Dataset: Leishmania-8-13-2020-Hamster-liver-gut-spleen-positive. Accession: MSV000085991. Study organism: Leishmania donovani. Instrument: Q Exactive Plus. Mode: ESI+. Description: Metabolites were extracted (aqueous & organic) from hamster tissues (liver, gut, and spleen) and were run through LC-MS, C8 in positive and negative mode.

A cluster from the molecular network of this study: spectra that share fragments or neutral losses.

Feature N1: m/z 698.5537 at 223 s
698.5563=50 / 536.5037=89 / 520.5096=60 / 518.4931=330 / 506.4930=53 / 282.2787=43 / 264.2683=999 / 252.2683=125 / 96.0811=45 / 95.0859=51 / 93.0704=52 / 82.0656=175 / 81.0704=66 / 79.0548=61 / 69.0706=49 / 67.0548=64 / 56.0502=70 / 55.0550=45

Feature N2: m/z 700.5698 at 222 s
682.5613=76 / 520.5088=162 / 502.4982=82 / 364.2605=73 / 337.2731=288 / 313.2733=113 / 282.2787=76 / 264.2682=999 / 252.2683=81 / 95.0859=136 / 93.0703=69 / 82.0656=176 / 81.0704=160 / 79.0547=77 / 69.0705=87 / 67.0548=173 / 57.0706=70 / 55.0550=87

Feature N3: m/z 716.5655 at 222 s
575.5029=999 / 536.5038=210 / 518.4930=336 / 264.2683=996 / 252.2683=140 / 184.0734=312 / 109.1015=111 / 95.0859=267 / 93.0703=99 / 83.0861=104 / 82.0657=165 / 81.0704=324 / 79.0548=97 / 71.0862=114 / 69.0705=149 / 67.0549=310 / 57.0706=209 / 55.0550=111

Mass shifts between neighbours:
N1 to N3: +18.0118, +H2O
N2 to N3: +15.9957, +O

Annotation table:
N1: Fragments: 518.4931 C34H64NO2+, 264.2683 C18H34N+, 252.2683 C17H34N+, 82.0656 C5H8N+. Level 3: HexCer 18:1;O2/16:1 | C40H75NO8 | [M+H]+.
N3: Peaks explained: 575.5029 C37H67O4+, 518.4930 C34H64NO2+, 264.2683 C18H34N+, 95.0859 C7H11+, 81.0704 C6H9+, 67.0549 C5H7+. C40H78NO9+ fits the precursor and fragments; [M+H]+ of C40H77NO9. Structure not assigned.
N2: Fragments are those of a hexosylceramide. Mass fits HexCer 18:1;O2/16:0, C40H77NO8, as [M+H]+.
